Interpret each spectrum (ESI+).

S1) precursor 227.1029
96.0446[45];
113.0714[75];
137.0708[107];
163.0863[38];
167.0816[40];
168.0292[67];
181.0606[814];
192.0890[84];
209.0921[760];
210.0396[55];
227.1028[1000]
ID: Ion C10H15N2O4+, likely [M+H]+ of C10H14N2O4; structure open. Eluted at 154 s.
Annotated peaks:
  227.1028 C10H15N2O4+ (precursor)
  209.0921 C10H13N2O3+ (loss of H2O)
  192.0890 C10H12N2O2+•
  181.0606 C8H9N2O3+ (loss of C2H6O)
  168.0292 C7H6NO4+ (loss of C3H9N)
  167.0816 C8H11N2O2+ (loss of C2H4O2)
  163.0863 C9H11N2O+ (loss of CH2O2 + H2O)
  137.0708 C7H9N2O+ (loss of C3H6O3)
  113.0714 C5H9N2O+
  96.0446 C5H6NO+

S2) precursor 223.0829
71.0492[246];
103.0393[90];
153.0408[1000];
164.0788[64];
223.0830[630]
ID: Ion C9H11N4O3+, likely [M+H]+ of C9H10N4O3; structure open. Likely class: Imidazopyrimidines. Eluted at 156 s.
Ranked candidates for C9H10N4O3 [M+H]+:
  1-(3-oxobutyl)-3,7-dihydropurine-2,6-dione, CC(=O)CCn1c(=O)[nH]c2nc[nH]c2c1=O: 12%
  1-(3-oxobutyl)-7,9-dihydropurine-6,8-dione, CC(=O)CCn1cnc2[nH]c(O)nc2c1=O: 10%
  CC(=O)CCn1c(=O)[nH]c(=O)c2[nH]cnc21 (in silico): 8%
  9-(3-oxobutyl)-1,7-dihydropurine-6,8-dione, CC(=O)CCn1c(O)nc2c(O)ncnc21: 6%
  7-(3-oxobutyl)-3H-purine-2,6-dione, CC(=O)CCn1cnc2[nH]c(=O)[nH]c(=O)c21: 3%
  none of these: 61%
Annotated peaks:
  223.0830 C9H11N4O3+ (precursor)
  153.0408 C5H5N4O2+ (loss of C4H6O)
  103.0393 C4H7O3+
  71.0492 C4H7O+

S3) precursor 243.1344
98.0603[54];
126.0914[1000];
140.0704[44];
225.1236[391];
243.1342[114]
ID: Ion C11H19N2O4+, likely [M+H]+ of C11H18N2O4; structure open. Eluted at 164 s.
Ranked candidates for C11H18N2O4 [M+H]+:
  4-oxo-4-[3-(2-oxopyrrolidin-1-yl)propylamino]butanoic acid, O=C(O)CCC(=O)NCCCN1CCCC1=O (in silico): 21%
  none of these: 79%
Annotated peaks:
  243.1342 C11H19N2O4+ (precursor)
  225.1236 C11H17N2O3+ (loss of H2O)
  140.0704 C7H10NO2+
  126.0914 C7H12NO+
  98.0603 C5H8NO+

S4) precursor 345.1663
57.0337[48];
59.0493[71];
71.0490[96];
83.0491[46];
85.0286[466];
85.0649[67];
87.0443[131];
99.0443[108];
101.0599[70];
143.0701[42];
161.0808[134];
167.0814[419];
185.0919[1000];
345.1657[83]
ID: Formula C15H24N2O7 ([M+H]+), rings plus double bonds: 5. No structure assigned. Eluted at 165 s.
Annotated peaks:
  345.1657 C15H25N2O7+ (precursor)
  185.0919 C8H13N2O3+
  167.0814 C8H11N2O2+
  161.0808 C7H13O4+
  143.0701 C7H11O3+
  101.0599 C5H9O2+
  99.0443 C5H7O2+
  87.0443 C4H7O2+
  85.0649 C5H9O+
  85.0286 C4H5O2+
  83.0491 C5H7O+
  71.0490 C4H7O+
  59.0493 C3H7O+
  57.0337 C3H5O+

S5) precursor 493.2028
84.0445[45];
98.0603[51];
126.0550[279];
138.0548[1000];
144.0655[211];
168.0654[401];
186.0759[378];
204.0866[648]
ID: Ion C20H33N2O12+, likely [M+H]+ of C20H32N2O12; structure open. Likely class: Organooxygen compounds. Eluted at 166 s.
Annotated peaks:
  204.0866 C8H14NO5+
  186.0759 C8H12NO4+
  168.0654 C8H10NO3+
  144.0655 C6H10NO3+
  138.0548 C7H8NO2+
  126.0550 C6H8NO2+
  98.0603 C5H8NO+
  84.0445 C4H6NO+

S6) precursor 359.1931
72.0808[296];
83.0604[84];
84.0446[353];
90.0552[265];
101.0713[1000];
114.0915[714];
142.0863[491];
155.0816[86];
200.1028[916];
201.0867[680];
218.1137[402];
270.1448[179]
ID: Ion C15H27N4O6+, likely [M+H]+ of C15H26N4O6; structure open. Eluted at 175 s.
Ranked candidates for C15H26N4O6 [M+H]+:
  CC(=O)NC(C(=O)NC(CCC(N)=O)C(=O)NC(C)C(=O)O)C(C)C (in silico): 13%
  none of these: 87%
Annotated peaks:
  270.1448 C12H20N3O4+ (loss of C3H7NO2)
  218.1137 C8H16N3O4+
  201.0867 C8H13N2O4+
  200.1028 C8H14N3O3+
  155.0816 C7H11N2O2+
  142.0863 C7H12NO2+
  114.0915 C6H12NO+
  101.0713 C4H9N2O+
  90.0552 C3H8NO2+
  84.0446 C4H6NO+
  83.0604 C4H7N2+
  72.0808 C4H10N+

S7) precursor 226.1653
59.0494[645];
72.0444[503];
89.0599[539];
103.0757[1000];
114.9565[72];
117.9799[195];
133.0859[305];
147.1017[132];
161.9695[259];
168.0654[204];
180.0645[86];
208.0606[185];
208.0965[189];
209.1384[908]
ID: The ion is C9H24NO5+. Eluted at 178 s.
Annotated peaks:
  209.1384 C9H21O5+ (loss of NH3)
  147.1017 C7H15O3+ (loss of C2H9NO2)
  133.0859 C6H13O3+ (loss of C3H11NO2)
  103.0757 C5H11O2+
  89.0599 C4H9O2+
  59.0494 C3H7O+

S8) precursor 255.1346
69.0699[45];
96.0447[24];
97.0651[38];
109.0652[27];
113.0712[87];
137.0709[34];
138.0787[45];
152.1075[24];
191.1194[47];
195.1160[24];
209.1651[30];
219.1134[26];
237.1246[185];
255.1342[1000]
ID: Ion C12H19N2O4+, likely [M+H]+ of C12H18N2O4; structure open. Eluted at 179 s.
Annotated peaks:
  255.1342 C12H19N2O4+ (precursor)
  237.1246 C12H17N2O3+ (loss of H2O)
  219.1134 C12H15N2O2+ (loss of 2 H2O)
  152.1075 C9H14NO+
  138.0787 C7H10N2O+•
  137.0709 C7H9N2O+
  113.0712 C5H9N2O+
  109.0652 C7H9O+
  97.0651 C6H9O+
  96.0447 C5H6NO+
  69.0699 C5H9+

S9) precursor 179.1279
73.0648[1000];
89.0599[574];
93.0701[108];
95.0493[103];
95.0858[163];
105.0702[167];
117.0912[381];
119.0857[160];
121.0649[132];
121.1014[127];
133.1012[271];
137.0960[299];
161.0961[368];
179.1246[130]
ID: Ion C8H19O4+, likely [M+H]+ of C8H18O4; structure open. Likely class: Organooxygen compounds. Eluted at 187 s.
Ranked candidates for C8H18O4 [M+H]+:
  2-[2-(2-Ethoxyethoxy)ethoxy]ethanol, CCOCCOCCOCCO: 29%
  none of these: 71%
Annotated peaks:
  117.0912 C6H13O2+ (loss of C2H6O2)
  95.0858 C7H11+ (loss of CH8O4)
  95.0493 C6H7O+ (loss of C2H12O3)
  93.0701 C7H9+ (loss of CH10O4)
  89.0599 C4H9O2+ (loss of C4H10O2)
  73.0648 C4H9O+

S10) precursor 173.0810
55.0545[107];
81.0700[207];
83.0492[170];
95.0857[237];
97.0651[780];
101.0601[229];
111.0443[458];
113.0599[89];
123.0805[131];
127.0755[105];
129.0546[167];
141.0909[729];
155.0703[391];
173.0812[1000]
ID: The ion is C8H13O4+. Eluted at 196 s.
Annotated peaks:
  173.0812 C8H13O4+ (precursor)
  155.0703 C8H11O3+ (loss of H2O)
  129.0546 C6H9O3+ (loss of C2H4O)
  127.0755 C7H11O2+ (loss of CH2O2)
  113.0599 C6H9O2+ (loss of C2H4O2)
  111.0443 C6H7O2+ (loss of C2H6O2)
  101.0601 C5H9O2+ (loss of C3H4O2)
  97.0651 C6H9O+ (loss of C2H4O3)
  95.0857 C7H11+ (loss of CH2O4)
  83.0492 C5H7O+ (loss of C3H6O3)
  81.0700 C6H9+ (loss of C2H4O4)
  55.0545 C4H7+

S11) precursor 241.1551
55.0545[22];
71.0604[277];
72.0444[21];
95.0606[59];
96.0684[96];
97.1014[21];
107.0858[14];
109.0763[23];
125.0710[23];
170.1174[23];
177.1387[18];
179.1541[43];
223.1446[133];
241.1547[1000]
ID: The ion is C12H21N2O3+. Eluted at 201 s.
Annotated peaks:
  241.1547 C12H21N2O3+ (precursor)
  223.1446 C12H19N2O2+ (loss of H2O)
  179.1541 C11H19N2+ (loss of CH2O3)
  177.1387 C11H17N2+ (loss of CH2O2 + H2O)
  170.1174 C9H16NO2+ (loss of C3H5NO)
  125.0710 C6H9N2O+
  109.0763 C6H9N2+
  107.0858 C8H11+
  97.1014 C7H13+
  95.0606 C5H7N2+
  72.0444 C3H6NO+
  71.0604 C3H7N2+
  55.0545 C4H7+

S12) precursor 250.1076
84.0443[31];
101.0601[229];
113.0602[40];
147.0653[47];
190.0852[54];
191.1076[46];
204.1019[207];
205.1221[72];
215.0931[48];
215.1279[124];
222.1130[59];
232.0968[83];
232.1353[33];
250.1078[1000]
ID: The ion is C13H16NO4+. Eluted at 204 s.
Annotated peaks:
  250.1078 C13H16NO4+ (precursor)
  232.0968 C13H14NO3+ (loss of H2O)
  222.1130 C12H16NO3+ (loss of CO)
  215.0931 C13H13NO2+•
  204.1019 C12H14NO2+ (loss of CH2O2)
  191.1076 C12H15O2+ (loss of CHNO2)
  147.0653 C6H11O4+
  113.0602 C6H9O2+
  101.0601 C5H9O2+
  84.0443 C4H6NO+

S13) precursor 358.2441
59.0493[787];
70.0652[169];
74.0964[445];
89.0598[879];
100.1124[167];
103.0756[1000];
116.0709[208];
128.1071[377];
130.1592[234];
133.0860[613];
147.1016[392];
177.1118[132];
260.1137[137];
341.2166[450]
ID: The ion is C15H36NO8+. Likely class: Organooxygen compounds. Eluted at 207 s.
Annotated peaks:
  341.2166 C15H33O8+ (loss of NH3)
  177.1118 C8H17O4+
  147.1016 C7H15O3+
  133.0860 C6H13O3+
  103.0756 C5H11O2+
  89.0598 C4H9O2+
  59.0493 C3H7O+

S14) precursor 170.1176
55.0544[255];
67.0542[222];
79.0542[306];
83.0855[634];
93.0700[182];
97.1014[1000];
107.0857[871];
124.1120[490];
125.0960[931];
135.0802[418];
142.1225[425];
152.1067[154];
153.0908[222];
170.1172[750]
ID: The ion is C9H16NO2+. Eluted at 209 s.
Annotated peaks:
  170.1172 C9H16NO2+ (precursor)
  153.0908 C9H13O2+ (loss of NH3)
  152.1067 C9H14NO+ (loss of H2O)
  142.1225 C8H16NO+ (loss of CO)
  135.0802 C9H11O+ (loss of H2O + NH3)
  125.0960 C8H13O+ (loss of CH3NO)
  124.1120 C8H14N+ (loss of CH2O2)
  107.0857 C8H11+ (loss of CH5NO2)
  97.1014 C7H13+ (loss of C2H3NO2)
  93.0700 C7H9+ (loss of C2H7NO2)
  83.0855 C6H11+ (loss of C3H5NO2)
  79.0542 C6H7+ (loss of C3H9NO2)
  67.0542 C5H7+
  55.0544 C4H7+

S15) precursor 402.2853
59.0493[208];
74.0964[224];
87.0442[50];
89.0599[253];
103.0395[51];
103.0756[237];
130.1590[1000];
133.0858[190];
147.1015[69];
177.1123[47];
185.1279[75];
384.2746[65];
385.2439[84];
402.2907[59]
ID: Best formula C21H39NO6 as [M+H]+; not identified further. Eluted at 213 s.
Annotated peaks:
  384.2746 C21H38NO5+ (loss of H2O)
  147.1015 C7H15O3+
  130.1590 C8H20N+
  103.0756 C5H11O2+
  103.0395 C4H7O3+
  87.0442 C4H7O2+
  74.0964 C4H12N+
  59.0493 C3H7O+

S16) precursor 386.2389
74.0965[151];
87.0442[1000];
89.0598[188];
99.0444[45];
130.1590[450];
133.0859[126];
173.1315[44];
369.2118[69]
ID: The ion is C16H36NO9+. Eluted at 218 s.
Annotated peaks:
  369.2118 C16H33O9+ (loss of NH3)
  133.0859 C6H13O3+
  99.0444 C5H7O2+
  89.0598 C4H9O2+
  87.0442 C4H7O2+

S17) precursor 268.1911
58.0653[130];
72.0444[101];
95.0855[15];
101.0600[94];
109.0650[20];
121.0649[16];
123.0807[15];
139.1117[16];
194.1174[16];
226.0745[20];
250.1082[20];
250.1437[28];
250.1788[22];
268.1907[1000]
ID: The ion is C15H26NO3+. Eluted at 218 s.
Annotated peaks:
  268.1907 C15H26NO3+ (precursor)
  194.1174 C11H16NO2+ (loss of C4H10O)
  139.1117 C9H15O+
  123.0807 C8H11O+
  121.0649 C8H9O+
  109.0650 C7H9O+
  101.0600 C5H9O2+
  95.0855 C7H11+
  72.0444 C3H6NO+
  58.0653 C3H8N+

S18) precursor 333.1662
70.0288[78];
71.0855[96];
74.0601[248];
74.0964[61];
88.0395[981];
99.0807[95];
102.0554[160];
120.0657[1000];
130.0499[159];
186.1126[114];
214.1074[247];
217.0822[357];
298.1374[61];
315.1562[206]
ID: Ion C14H25N2O7+, likely [M+H]+ of C14H24N2O7; structure open. Likely class: Carboxylic acids and derivatives. Eluted at 223 s.
Ranked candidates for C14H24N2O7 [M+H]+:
  CCCCCC(=O)NC(CC(=O)O)C(=O)NC(C(=O)O)C(C)O (in silico): 19%
  none of these: 81%
Annotated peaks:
  315.1562 C14H23N2O6+ (loss of H2O)
  217.0822 C8H13N2O5+
  214.1074 C10H16NO4+
  186.1126 C9H16NO3+
  130.0499 C5H8NO3+
  120.0657 C4H10NO3+
  102.0554 C4H8NO2+
  99.0807 C6H11O+
  88.0395 C3H6NO2+
  74.0964 C4H12N+
  74.0601 C3H8NO+
  71.0855 C5H11+
  70.0288 C3H4NO+

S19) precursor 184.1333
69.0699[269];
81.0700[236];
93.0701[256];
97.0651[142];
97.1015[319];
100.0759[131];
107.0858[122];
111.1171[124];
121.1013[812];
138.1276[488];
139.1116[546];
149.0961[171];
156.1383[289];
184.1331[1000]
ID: The ion is C10H18NO2+. Eluted at 236 s.
Annotated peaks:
  184.1331 C10H18NO2+ (precursor)
  156.1383 C9H18NO+ (loss of CO)
  149.0961 C10H13O+ (loss of H2O + NH3)
  139.1116 C9H15O+ (loss of CH3NO)
  138.1276 C9H16N+ (loss of CH2O2)
  121.1013 C9H13+ (loss of CH5NO2)
  111.1171 C8H15+ (loss of C2H3NO2)
  107.0858 C8H11+ (loss of C2H7NO2)
  100.0759 C5H10NO+ (loss of C5H8O)
  97.1015 C7H13+ (loss of C3H5NO2)
  97.0651 C6H9O+ (loss of C4H9NO)
  93.0701 C7H9+ (loss of C3H9NO2)
  81.0700 C6H9+
  69.0699 C5H9+

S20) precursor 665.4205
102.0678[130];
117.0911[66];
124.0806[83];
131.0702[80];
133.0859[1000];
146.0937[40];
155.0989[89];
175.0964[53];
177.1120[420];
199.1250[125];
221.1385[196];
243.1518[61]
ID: Unassigned. Eluted at 259 s.

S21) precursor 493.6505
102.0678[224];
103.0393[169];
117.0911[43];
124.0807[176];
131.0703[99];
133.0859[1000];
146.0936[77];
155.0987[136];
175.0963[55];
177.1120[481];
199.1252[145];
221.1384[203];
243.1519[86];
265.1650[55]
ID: Unknown. Eluted at 264 s.

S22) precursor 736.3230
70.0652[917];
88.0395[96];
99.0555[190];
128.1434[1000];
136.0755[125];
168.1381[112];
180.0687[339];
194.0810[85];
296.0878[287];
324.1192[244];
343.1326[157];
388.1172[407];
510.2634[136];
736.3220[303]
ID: Ion C34H50N5O11S+, likely [M+H]+ of C34H49N5O11S; structure open. Eluted at 266 s.
Ranked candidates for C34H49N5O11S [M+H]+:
  CCCCCCCC(N)C(O)C(=O)NC(Cc1ccc(O)cc1)C(=O)N(C)C(CC[S+](C)[O-])C(=O)NC(Cc1ccc(O)c([N+](=O)[O-])c1)C(=O)O (in silico): 14%
  none of these: 86%
Annotated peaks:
  736.3220 C34H50N5O11S+ (precursor)
  324.1192 C14H18N3O6+
  296.0878 C12H14N3O6+
  194.0810 C10H12NO3+
  180.0687 C6H14NO3S+
  168.1381 C10H18NO+
  136.0755 C8H10NO+
  128.1434 C8H18N+
  99.0555 C4H7N2O+
  88.0395 C3H6NO2+
  70.0652 C4H8N+

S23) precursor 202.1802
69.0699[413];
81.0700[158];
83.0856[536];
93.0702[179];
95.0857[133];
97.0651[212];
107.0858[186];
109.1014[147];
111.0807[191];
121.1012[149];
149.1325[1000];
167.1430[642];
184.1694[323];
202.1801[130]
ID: The ion is C11H24NO2+. Eluted at 267 s.
Annotated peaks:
  202.1801 C11H24NO2+ (precursor)
  184.1694 C11H22NO+ (loss of H2O)
  167.1430 C11H19O+ (loss of H2O + NH3)
  149.1325 C11H17+ (loss of 2 H2O + NH3)
  121.1012 C9H13+ (loss of C2H11NO2)
  111.0807 C7H11O+ (loss of C4H13NO)
  109.1014 C8H13+ (loss of C3H11NO2)
  107.0858 C8H11+ (loss of C3H13NO2)
  97.0651 C6H9O+
  95.0857 C7H11+
  93.0702 C7H9+
  83.0856 C6H11+
  81.0700 C6H9+
  69.0699 C5H9+

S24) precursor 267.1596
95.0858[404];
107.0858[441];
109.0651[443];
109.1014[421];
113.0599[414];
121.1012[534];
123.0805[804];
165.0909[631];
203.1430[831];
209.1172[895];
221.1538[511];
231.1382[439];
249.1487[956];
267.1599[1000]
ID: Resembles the [M+H-H2O]+ spectrum of artemisinin (CC1CCC2C(C)C(=O)OC3OC4(C)CCC1C32OO4, m/z 265.1434); the precursor differs by +H2. That gives C15H23O4+. Treat the relationship as a lead only. Eluted at 281 s.
Annotated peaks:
  267.1599 C15H23O4+ (precursor)
  249.1487 C15H21O3+ (loss of H2O)
  231.1382 C15H19O2+ (loss of 2 H2O)
  221.1538 C14H21O2+ (loss of CH2O2)
  209.1172 C12H17O3+ (loss of C3H6O)
  203.1430 C14H19O+ (loss of CH2O2 + H2O)
  123.0805 C8H11O+
  121.1012 C9H13+
  109.1014 C8H13+
  109.0651 C7H9O+
  107.0858 C8H11+
  95.0858 C7H11+

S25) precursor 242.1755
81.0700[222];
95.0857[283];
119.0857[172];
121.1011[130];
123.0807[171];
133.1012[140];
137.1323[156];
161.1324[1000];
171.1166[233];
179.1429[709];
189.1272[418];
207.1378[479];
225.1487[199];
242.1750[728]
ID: The ion is C13H24NO3+. Eluted at 283 s.
Annotated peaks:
  242.1750 C13H24NO3+ (precursor)
  225.1487 C13H21O3+ (loss of NH3)
  207.1378 C13H19O2+ (loss of H2O + NH3)
  189.1272 C13H17O+ (loss of 2 H2O + NH3)
  179.1429 C12H19O+ (loss of CH5NO2)
  171.1166 C13H15+ (loss of H9NO3)
  161.1324 C12H17+ (loss of CH7NO3)
  137.1323 C10H17+
  133.1012 C10H13+
  123.0807 C8H11O+
  121.1011 C9H13+
  119.0857 C9H11+
  95.0857 C7H11+
  81.0700 C6H9+

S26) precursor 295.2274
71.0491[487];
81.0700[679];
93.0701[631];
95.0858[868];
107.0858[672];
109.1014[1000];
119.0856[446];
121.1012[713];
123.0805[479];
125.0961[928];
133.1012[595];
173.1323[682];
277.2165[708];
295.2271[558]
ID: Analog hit: 5-hydroxyculmorin | CC1(C)C(O)CCC2(C)C3C(O)CC2(C)C(O)C31 | [M+H-H2O]+ | delta +58.0419 | +C3H6O. Ion formula C18H31O3+. The formula is firmer than the structure. Eluted at 288 s.
Annotated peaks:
  295.2271 C18H31O3+ (precursor)
  277.2165 C18H29O2+ (loss of H2O)
  133.1012 C10H13+
  125.0961 C8H13O+
  123.0805 C8H11O+
  121.1012 C9H13+
  119.0856 C9H11+
  109.1014 C8H13+
  107.0858 C8H11+
  95.0858 C7H11+
  93.0701 C7H9+
  81.0700 C6H9+

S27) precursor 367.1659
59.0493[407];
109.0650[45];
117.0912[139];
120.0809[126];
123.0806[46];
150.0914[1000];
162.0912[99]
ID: The ion is C21H23N2O4+. Eluted at 290 s.
Annotated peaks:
  162.0912 C10H12NO+
  150.0914 C9H12NO+
  123.0806 C8H11O+
  120.0809 C8H10N+
  117.0912 C6H13O2+
  109.0650 C7H9O+
  59.0493 C3H7O+

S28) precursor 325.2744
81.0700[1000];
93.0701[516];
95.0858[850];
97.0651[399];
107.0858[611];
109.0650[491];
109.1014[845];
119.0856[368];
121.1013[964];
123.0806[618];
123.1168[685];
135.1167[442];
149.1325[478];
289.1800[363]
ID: The ion is C20H37O3+. Eluted at 290 s.
Annotated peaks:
  149.1325 C11H17+
  135.1167 C10H15+
  123.1168 C9H15+
  123.0806 C8H11O+
  121.1013 C9H13+
  119.0856 C9H11+
  109.1014 C8H13+
  109.0650 C7H9O+
  107.0858 C8H11+
  97.0651 C6H9O+
  95.0858 C7H11+
  93.0701 C7H9+
  81.0700 C6H9+

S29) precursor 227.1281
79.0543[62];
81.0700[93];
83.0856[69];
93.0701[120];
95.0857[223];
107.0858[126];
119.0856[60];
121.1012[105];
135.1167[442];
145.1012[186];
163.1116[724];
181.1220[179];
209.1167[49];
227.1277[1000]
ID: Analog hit: Dodecanedioic acid | O=C(O)CCCCCCCCCCC(=O)O | [M+H]+ | delta -4.0313 | -H4. Likely C12H18O4, observed as [M+H]+. The scaffold is a hypothesis. Eluted at 292 s.
Annotated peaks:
  227.1277 C12H19O4+ (precursor)
  209.1167 C12H17O3+ (loss of H2O)
  181.1220 C11H17O2+ (loss of CH2O2)
  163.1116 C11H15O+ (loss of CH2O2 + H2O)
  145.1012 C11H13+ (loss of CH6O4)
  135.1167 C10H15+ (loss of C2H4O4)
  121.1012 C9H13+
  119.0856 C9H11+
  107.0858 C8H11+
  95.0857 C7H11+
  93.0701 C7H9+
  83.0856 C6H11+
  81.0700 C6H9+
  79.0543 C6H7+

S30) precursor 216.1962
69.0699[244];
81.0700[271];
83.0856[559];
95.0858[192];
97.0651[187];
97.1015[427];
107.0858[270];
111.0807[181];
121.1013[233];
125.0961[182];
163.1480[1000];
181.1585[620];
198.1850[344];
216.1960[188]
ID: The ion is C12H26NO2+. Likely class: Fatty Acyls. Eluted at 293 s.
Annotated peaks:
  216.1960 C12H26NO2+ (precursor)
  198.1850 C12H24NO+ (loss of H2O)
  181.1585 C12H21O+ (loss of H2O + NH3)
  163.1480 C12H19+ (loss of 2 H2O + NH3)
  121.1013 C9H13+ (loss of C3H13NO2)
  111.0807 C7H11O+
  107.0858 C8H11+
  97.1015 C7H13+
  97.0651 C6H9O+
  95.0858 C7H11+
  83.0856 C6H11+
  81.0700 C6H9+
  69.0699 C5H9+

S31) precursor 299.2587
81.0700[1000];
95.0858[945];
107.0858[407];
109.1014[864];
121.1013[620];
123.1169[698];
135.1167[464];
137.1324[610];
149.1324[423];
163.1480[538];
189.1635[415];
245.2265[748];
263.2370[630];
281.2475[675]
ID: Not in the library, but it fragments like FA 18:2 offset by +18.0106 = +H2O. That gives C18H35O3+. Reads as water added: a hydrated form, or a less dehydrated ion of the same compound. The formula is firmer than the structure. Eluted at 301 s.
Annotated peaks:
  281.2475 C18H33O2+ (loss of H2O)
  263.2370 C18H31O+ (loss of 2 H2O)
  245.2265 C18H29+ (loss of 3 H2O)
  163.1480 C12H19+
  149.1324 C11H17+
  137.1324 C10H17+
  135.1167 C10H15+
  123.1169 C9H15+
  121.1013 C9H13+
  109.1014 C8H13+
  107.0858 C8H11+
  95.0858 C7H11+
  81.0700 C6H9+

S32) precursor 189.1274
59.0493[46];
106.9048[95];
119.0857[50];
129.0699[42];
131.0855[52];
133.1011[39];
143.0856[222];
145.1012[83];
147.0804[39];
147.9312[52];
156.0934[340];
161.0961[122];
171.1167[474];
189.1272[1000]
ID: The ion is C13H17O+. Eluted at 302 s.
Annotated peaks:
  189.1272 C13H17O+ (precursor)
  171.1167 C13H15+ (loss of H2O)
  161.0961 C11H13O+ (loss of C2H4)
  156.0934 C12H12+•
  147.0804 C10H11O+ (loss of C3H6)
  145.1012 C11H13+ (loss of C2H4O)
  143.0856 C11H11+ (loss of C2H6O)
  133.1011 C10H13+ (loss of C3H4O)
  131.0855 C10H11+ (loss of C3H6O)
  129.0699 C10H9+ (loss of C3H8O)
  119.0857 C9H11+ (loss of C4H6O)
  59.0493 C3H7O+

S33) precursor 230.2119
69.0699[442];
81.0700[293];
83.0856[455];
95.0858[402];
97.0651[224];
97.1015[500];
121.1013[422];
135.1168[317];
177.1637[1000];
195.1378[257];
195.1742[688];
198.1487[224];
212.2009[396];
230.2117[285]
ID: The ion is C13H28NO2+. Likely class: Fatty Acyls. Eluted at 321 s.
Annotated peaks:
  230.2117 C13H28NO2+ (precursor)
  212.2009 C13H26NO+ (loss of H2O)
  195.1742 C13H23O+ (loss of H2O + NH3)
  177.1637 C13H21+ (loss of 2 H2O + NH3)
  135.1168 C10H15+ (loss of C3H13NO2)
  121.1013 C9H13+
  97.1015 C7H13+
  97.0651 C6H9O+
  95.0858 C7H11+
  83.0856 C6H11+
  81.0700 C6H9+
  69.0699 C5H9+

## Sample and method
Study organism: Cyanobacteria
MS platform: Q Exactive
Preparation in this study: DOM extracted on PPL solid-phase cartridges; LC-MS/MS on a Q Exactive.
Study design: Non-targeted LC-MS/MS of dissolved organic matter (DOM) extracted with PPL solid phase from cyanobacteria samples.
Extract: PPL solid phase extraction
Material: dissolved organic matter PPL extract
Title: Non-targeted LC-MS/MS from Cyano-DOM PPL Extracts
